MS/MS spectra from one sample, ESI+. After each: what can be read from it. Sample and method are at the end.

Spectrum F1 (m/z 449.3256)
413.3055 (98) = C27H41O3+ (loss of 2 H2O), 395.2939 (100) = C27H39O2+ (loss of 3 H2O), 386.6744 (26), 253.1944 (17), 213.1636 (24) = C16H21+
120.0889 (22), 119.0855 (35) = C9H11+, 97.1009 (26) = C7H13+, 95.0853 (28) = C7H11+, 81.0700 (18) = C6H9+
-> The ion is C27H45O5+. Likely class: Steroids and steroid derivatives. Estimated probability 0.99. RT 331 s.

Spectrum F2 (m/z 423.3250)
335.2190 (7), 201.1636 (8) = C15H21+, 189.1273 (51) = C13H17O+, 159.1170 (8) = C12H15+, 149.0961 (100) = C10H13O+
133.1013 (14) = C10H13+, 121.1014 (7) = C9H13+, 109.1011 (9) = C8H13+, 95.0853 (9) = C7H11+, 81.0699 (7) = C6H9+
-> The ion is C29H43O2+. Likely class: Prenol lipids. Estimated probability 0.99. RT 333 s.

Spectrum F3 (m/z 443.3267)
443.3232 (45) = C27H43N2O3+ precursor, 425.3156 (84) = C27H41N2O2+ (loss of H2O), 251.1793 (17) = C19H23+, 191.1064 (32) = C12H15O2+, 165.0910 (100) = C10H13O2+
151.0750 (26) = C9H11O2+, 149.0962 (22) = C10H13O+, 109.1009 (20) = C8H13+, 95.0854 (20) = C7H11+, 81.0700 (19) = C6H9+
-> C27H43N2O3+; most likely C27H42N2O3 as [M+H]+. No structure assigned. Estimated probability 0.70. RT 333 s.

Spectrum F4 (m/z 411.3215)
411.3215 (100) = C23H43N2O4+ precursor, 394.3148 (7), 393.3112 (58) = C23H41N2O3+ (loss of H2O), 375.3002 (5) = C23H39N2O2+ (loss of 2 H2O), 351.3022 (2) = C21H39N2O2+ (loss of C2H4O2)
281.1852 (9) = C15H25N2O3+, 263.1752 (11), 239.1754 (5) = C13H23N2O2+, 237.1962 (15) = C14H25N2O+, 195.1856 (9) = C12H23N2+
-> C23H43N2O4+; most likely C23H42N2O4 as [M+H]+. No structure assigned. Estimated probability 0.78. RT 333 s.

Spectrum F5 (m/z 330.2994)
313.2924 (8), 312.2888 (63) = C19H38NO2+ (loss of H2O), 294.2782 (20) = C19H36NO+ (loss of 2 H2O), 121.1012 (5) = C9H13+, 109.1009 (4) = C8H13+
95.0854 (5) = C7H11+, 81.0699 (9) = C6H9+, 76.0759 (100) = C3H10NO+, 67.0545 (4) = C5H7+, 58.0655 (70) = C3H8N+
-> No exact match. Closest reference: 3-hydroxyhexadecanoyl homoserine, CCCCCCCCCCCCCC(O)CC(=O)NC(CCO)C(=O)O ([M+H]+ 374.2901), shifted by -43.9898 (-CO2). That gives C19H39NO3 ([M+H]+). The formula is firmer than the structure. RT 334 s.

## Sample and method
Source: Homo sapiens
Acquired on: Q Exactive
Study design: Human stool samples were stored either dry or in buffer to optimise fecal metabolomics sample handling. Paired samples from the same specimens were compared between the two storage conditions, alongside blanks, washes and standard mixes.
Preparation in this study: Fecal samples (200 mg in 1 ml) extracted and analysed by C18 reversed-phase UHPLC on a Thermo Q Exactive in positive mode.
Sample metadata: treatment: stored dry (no buffer); method: C18 RP UHPLC positive, Q Exactive; material: stool
Project: Neurogerm Core buffer-stored samples.
Keywords: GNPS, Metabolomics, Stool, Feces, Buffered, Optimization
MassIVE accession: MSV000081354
